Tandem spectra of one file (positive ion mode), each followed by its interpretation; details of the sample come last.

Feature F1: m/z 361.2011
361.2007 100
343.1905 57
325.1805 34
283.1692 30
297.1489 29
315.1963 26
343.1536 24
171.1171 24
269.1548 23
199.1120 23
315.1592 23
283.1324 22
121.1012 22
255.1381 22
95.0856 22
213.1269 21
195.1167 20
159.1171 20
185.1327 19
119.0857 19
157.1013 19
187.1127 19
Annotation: Ion formula C21H29O5+; adduct and structure open. Observed at 8.9 min.
Assigned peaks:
361.2007 C21H29O5+ (precursor)
343.1905 C21H27O4+ (loss of H2O)
325.1805 C21H25O3+ (loss of 2 H2O)
315.1963 C20H27O3+ (loss of CH2O2)
315.1592 C19H23O4+ (loss of C2H6O)
297.1489 C19H21O3+ (loss of C2H8O2)
283.1692 C19H23O2+ (loss of C2H6O3)
283.1324 C18H19O3+ (loss of C3H10O2)
269.1548 C18H21O2+ (loss of C3H8O3)
255.1381 C17H19O2+
213.1269 C15H17O+
199.1120 C14H15O+
195.1167 C15H15+
187.1127 C13H15O+
185.1327 C14H17+
171.1171 C13H15+
159.1171 C12H15+
157.1013 C12H13+
121.1012 C9H13+
119.0857 C9H11+
95.0856 C7H11+

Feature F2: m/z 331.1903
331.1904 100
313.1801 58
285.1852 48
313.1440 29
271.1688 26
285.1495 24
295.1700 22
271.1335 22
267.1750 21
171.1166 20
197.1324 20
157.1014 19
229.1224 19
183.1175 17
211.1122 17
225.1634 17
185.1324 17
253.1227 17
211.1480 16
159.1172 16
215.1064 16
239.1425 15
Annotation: Ion formula C20H27O4+; adduct and structure open. Observed at 8.8 min.
Assigned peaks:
331.1904 C20H27O4+ (precursor)
313.1801 C20H25O3+ (loss of H2O)
295.1700 C20H23O2+ (loss of 2 H2O)
285.1852 C19H25O2+ (loss of CH2O2)
285.1495 C18H21O3+ (loss of C2H6O)
271.1688 C18H23O2+ (loss of C2H4O2)
271.1335 C17H19O3+ (loss of C3H8O)
267.1750 C19H23O+ (loss of CH2O2 + H2O)
253.1227 C17H17O2+ (loss of C3H10O2)
239.1425 C17H19O+ (loss of C3H8O3)
229.1224 C15H17O2+
225.1634 C17H21+
215.1064 C14H15O2+
211.1480 C16H19+
211.1122 C15H15O+
197.1324 C15H17+
185.1324 C14H17+
183.1175 C14H15+
171.1166 C13H15+
159.1172 C12H15+
157.1014 C12H13+

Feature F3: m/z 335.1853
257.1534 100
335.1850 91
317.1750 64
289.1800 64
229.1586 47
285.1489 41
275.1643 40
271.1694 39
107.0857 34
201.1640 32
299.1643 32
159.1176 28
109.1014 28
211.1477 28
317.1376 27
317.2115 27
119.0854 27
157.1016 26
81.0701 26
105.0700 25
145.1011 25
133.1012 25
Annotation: Ion formula C19H27O5+; adduct and structure open. Observed at 8.9 min.
Assigned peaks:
335.1850 C19H27O5+ (precursor)
317.1750 C19H25O4+ (loss of H2O)
299.1643 C19H23O3+ (loss of 2 H2O)
289.1800 C18H25O3+ (loss of CH2O2)
285.1489 C18H21O3+ (loss of CH6O2)
275.1643 C17H23O3+ (loss of C2H4O2)
271.1694 C18H23O2+ (loss of CH2O2 + H2O)
257.1534 C17H21O2+ (loss of C2H6O3)
229.1586 C16H21O+
211.1477 C16H19+
201.1640 C15H21+
159.1176 C12H15+
157.1016 C12H13+
145.1011 C11H13+
133.1012 C10H13+
119.0854 C9H11+
109.1014 C8H13+
107.0857 C8H11+
105.0700 C8H9+
81.0701 C6H9+

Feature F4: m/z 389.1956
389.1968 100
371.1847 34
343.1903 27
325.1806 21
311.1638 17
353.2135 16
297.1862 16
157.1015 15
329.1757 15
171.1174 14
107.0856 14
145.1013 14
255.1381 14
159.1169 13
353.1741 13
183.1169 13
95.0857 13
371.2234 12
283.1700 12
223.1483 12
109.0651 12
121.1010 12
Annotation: Ion formula C22H29O6+; adduct and structure open. Observed at 8.8 min.
Assigned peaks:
389.1968 C22H29O6+ (precursor)
371.1847 C22H27O5+ (loss of H2O)
353.1741 C22H25O4+ (loss of 2 H2O)
343.1903 C21H27O4+ (loss of CH2O2)
329.1757 C20H25O4+ (loss of C2H4O2)
325.1806 C21H25O3+ (loss of CH2O2 + H2O)
311.1638 C20H23O3+ (loss of C2H6O3)
283.1700 C19H23O2+
255.1381 C17H19O2+
223.1483 C17H19+
183.1169 C14H15+
171.1174 C13H15+
159.1169 C12H15+
157.1015 C12H13+
145.1013 C11H13+
121.1010 C9H13+
109.0651 C7H9O+
107.0856 C8H11+
95.0857 C7H11+

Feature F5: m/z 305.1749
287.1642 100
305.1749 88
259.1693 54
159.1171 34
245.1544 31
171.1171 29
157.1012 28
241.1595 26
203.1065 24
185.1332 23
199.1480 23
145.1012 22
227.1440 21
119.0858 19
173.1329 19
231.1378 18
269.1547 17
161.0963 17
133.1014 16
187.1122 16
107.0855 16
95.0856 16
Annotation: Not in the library, but it fragments like parthenolide (C=C1C(=O)OC2C1CCC(C)=CCCC1(C)OC21) offset by +56.0262 = +C3H4O. 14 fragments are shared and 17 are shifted. So [M+H]+ of C18H24O4. Treat the relationship as a lead only. Observed at 8.9 min.
Assigned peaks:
305.1749 C18H25O4+ (precursor)
287.1642 C18H23O3+ (loss of H2O)
269.1547 C18H21O2+ (loss of 2 H2O)
259.1693 C17H23O2+ (loss of CH2O2)
245.1544 C16H21O2+ (loss of C2H4O2)
241.1595 C17H21O+ (loss of CH2O2 + H2O)
231.1378 C15H19O2+ (loss of C3H6O2)
227.1440 C16H19O+ (loss of C2H6O3)
203.1065 C13H15O2+
187.1122 C13H15O+
185.1332 C14H17+
171.1171 C13H15+
161.0963 C11H13O+
159.1171 C12H15+
157.1012 C12H13+
145.1012 C11H13+
133.1014 C10H13+
119.0858 C9H11+
107.0855 C8H11+
95.0856 C7H11+

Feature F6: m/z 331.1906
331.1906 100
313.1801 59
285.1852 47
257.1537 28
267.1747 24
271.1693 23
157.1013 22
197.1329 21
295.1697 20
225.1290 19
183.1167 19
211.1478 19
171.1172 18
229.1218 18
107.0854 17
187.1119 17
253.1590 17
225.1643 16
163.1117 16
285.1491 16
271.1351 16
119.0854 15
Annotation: Ion formula C20H27O4+; adduct and structure open. Observed at 8.9 min.
Assigned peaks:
331.1906 C20H27O4+ (precursor)
313.1801 C20H25O3+ (loss of H2O)
295.1697 C20H23O2+ (loss of 2 H2O)
285.1852 C19H25O2+ (loss of CH2O2)
285.1491 C18H21O3+ (loss of C2H6O)
271.1693 C18H23O2+ (loss of C2H4O2)
267.1747 C19H23O+ (loss of CH2O2 + H2O)
257.1537 C17H21O2+ (loss of C3H6O2)
253.1590 C18H21O+ (loss of C2H6O3)
229.1218 C15H17O2+
225.1643 C17H21+
211.1478 C16H19+
197.1329 C15H17+
187.1119 C13H15O+
183.1167 C14H15+
171.1172 C13H15+
163.1117 C11H15O+
157.1013 C12H13+
119.0854 C9H11+
107.0854 C8H11+

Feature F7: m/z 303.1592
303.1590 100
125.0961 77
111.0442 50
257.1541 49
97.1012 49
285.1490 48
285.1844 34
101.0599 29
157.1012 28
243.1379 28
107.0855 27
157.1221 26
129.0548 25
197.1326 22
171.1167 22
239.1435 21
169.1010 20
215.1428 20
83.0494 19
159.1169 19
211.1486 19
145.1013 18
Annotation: Ion formula C18H23O4+; adduct and structure open. Observed at 8.8 min.
Assigned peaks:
303.1590 C18H23O4+ (precursor)
285.1490 C18H21O3+ (loss of H2O)
257.1541 C17H21O2+ (loss of CH2O2)
243.1379 C16H19O2+ (loss of C2H4O2)
239.1435 C17H19O+ (loss of CH2O2 + H2O)
215.1428 C15H19O+ (loss of C3H4O3)
211.1486 C16H19+ (loss of C2H4O4)
197.1326 C15H17+
171.1167 C13H15+
169.1010 C13H13+
159.1169 C12H15+
157.1221 C9H17O2+
157.1012 C12H13+
145.1013 C11H13+
129.0548 C6H9O3+
125.0961 C8H13O+
111.0442 C6H7O2+
107.0855 C8H11+
101.0599 C5H9O2+
97.1012 C7H13+
83.0494 C5H7O+

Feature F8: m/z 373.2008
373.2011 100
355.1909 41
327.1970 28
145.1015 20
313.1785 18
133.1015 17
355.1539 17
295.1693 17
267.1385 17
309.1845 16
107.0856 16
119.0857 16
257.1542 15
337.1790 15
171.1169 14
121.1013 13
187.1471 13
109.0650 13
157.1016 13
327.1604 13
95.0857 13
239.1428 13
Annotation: Ion formula C22H29O5+; adduct and structure open. Observed at 8.9 min.
Assigned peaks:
373.2011 C22H29O5+ (precursor)
355.1909 C22H27O4+ (loss of H2O)
309.1845 C21H25O2+ (loss of CH2O2 + H2O)
295.1693 C20H23O2+ (loss of C2H6O3)
267.1385 C18H19O2+
257.1542 C17H21O2+
239.1428 C17H19O+
171.1169 C13H15+
157.1016 C12H13+
145.1015 C11H13+
133.1015 C10H13+
121.1013 C9H13+
119.0857 C9H11+
109.0650 C7H9O+
107.0856 C8H11+
95.0857 C7H11+

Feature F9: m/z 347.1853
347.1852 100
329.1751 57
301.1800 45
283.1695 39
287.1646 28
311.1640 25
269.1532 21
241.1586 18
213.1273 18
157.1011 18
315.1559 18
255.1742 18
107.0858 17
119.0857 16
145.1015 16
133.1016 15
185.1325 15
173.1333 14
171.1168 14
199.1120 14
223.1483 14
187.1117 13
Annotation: Ion formula C20H27O5+; adduct and structure open. Observed at 8.8 min.
Assigned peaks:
347.1852 C20H27O5+ (precursor)
329.1751 C20H25O4+ (loss of H2O)
311.1640 C20H23O3+ (loss of 2 H2O)
301.1800 C19H25O3+ (loss of CH2O2)
287.1646 C18H23O3+ (loss of C2H4O2)
283.1695 C19H23O2+ (loss of CH2O2 + H2O)
269.1532 C18H21O2+ (loss of C2H6O3)
255.1742 C18H23O+ (loss of C2H4O4)
241.1586 C17H21O+
223.1483 C17H19+
213.1273 C15H17O+
199.1120 C14H15O+
187.1117 C13H15O+
185.1325 C14H17+
173.1333 C13H17+
171.1168 C13H15+
157.1011 C12H13+
145.1015 C11H13+
133.1016 C10H13+
119.0857 C9H11+
107.0858 C8H11+

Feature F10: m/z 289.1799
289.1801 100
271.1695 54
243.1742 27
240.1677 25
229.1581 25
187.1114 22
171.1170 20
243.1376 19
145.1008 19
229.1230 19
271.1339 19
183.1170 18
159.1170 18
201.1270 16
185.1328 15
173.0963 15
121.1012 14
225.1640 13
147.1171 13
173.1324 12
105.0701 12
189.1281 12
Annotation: Ion formula C18H25O3+; adduct and structure open. Observed at 8.9 min.
Assigned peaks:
289.1801 C18H25O3+ (precursor)
271.1695 C18H23O2+ (loss of H2O)
243.1742 C17H23O+ (loss of CH2O2)
243.1376 C16H19O2+ (loss of C2H6O)
229.1581 C16H21O+ (loss of C2H4O2)
229.1230 C15H17O2+ (loss of C3H8O)
225.1640 C17H21+ (loss of CH2O2 + H2O)
201.1270 C14H17O+ (loss of C4H8O2)
189.1281 C13H17O+
187.1114 C13H15O+
185.1328 C14H17+
183.1170 C14H15+
173.1324 C13H17+
173.0963 C12H13O+
171.1170 C13H15+
159.1170 C12H15+
147.1171 C11H15+
145.1008 C11H13+
121.1012 C9H13+
105.0701 C8H9+

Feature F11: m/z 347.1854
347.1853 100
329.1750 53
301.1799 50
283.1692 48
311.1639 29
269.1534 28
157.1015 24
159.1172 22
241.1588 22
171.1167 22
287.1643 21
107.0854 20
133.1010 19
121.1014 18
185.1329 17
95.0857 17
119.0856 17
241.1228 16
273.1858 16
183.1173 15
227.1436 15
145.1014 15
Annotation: Ion formula C20H27O5+; adduct and structure open. Observed at 8.9 min.
Assigned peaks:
347.1853 C20H27O5+ (precursor)
329.1750 C20H25O4+ (loss of H2O)
311.1639 C20H23O3+ (loss of 2 H2O)
301.1799 C19H25O3+ (loss of CH2O2)
287.1643 C18H23O3+ (loss of C2H4O2)
283.1692 C19H23O2+ (loss of CH2O2 + H2O)
273.1858 C18H25O2+ (loss of C2H2O3)
269.1534 C18H21O2+ (loss of C2H6O3)
241.1588 C17H21O+
241.1228 C16H17O2+
227.1436 C16H19O+
185.1329 C14H17+
183.1173 C14H15+
171.1167 C13H15+
159.1172 C12H15+
157.1015 C12H13+
145.1014 C11H13+
133.1010 C10H13+
121.1014 C9H13+
119.0856 C9H11+
107.0854 C8H11+
95.0857 C7H11+

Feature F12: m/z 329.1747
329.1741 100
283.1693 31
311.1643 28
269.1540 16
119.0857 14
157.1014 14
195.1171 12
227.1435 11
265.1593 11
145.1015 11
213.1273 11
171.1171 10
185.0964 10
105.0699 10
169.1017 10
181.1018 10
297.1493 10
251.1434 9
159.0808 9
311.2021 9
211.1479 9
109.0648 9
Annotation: Ion formula C20H25O4+; adduct and structure open. Observed at 8.9 min.
Assigned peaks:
329.1741 C20H25O4+ (precursor)
311.1643 C20H23O3+ (loss of H2O)
297.1493 C19H21O3+ (loss of CH4O)
283.1693 C19H23O2+ (loss of CH2O2)
269.1540 C18H21O2+ (loss of C2H4O2)
265.1593 C19H21O+ (loss of CH2O2 + H2O)
251.1434 C18H19O+ (loss of C2H6O3)
227.1435 C16H19O+
213.1273 C15H17O+
211.1479 C16H19+
195.1171 C15H15+
185.0964 C13H13O+
181.1018 C14H13+
171.1171 C13H15+
169.1017 C13H13+
159.0808 C11H11O+
157.1014 C12H13+
145.1015 C11H13+
119.0857 C9H11+
109.0648 C7H9O+
105.0699 C8H9+

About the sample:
Source given for the study: environmental samples
MS platform: Q Exactive
Sample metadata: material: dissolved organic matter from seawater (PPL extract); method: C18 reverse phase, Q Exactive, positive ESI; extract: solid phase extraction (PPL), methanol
Title: Lab ETNP 2017 and 2018
Tags: DOM, marine metabolomes
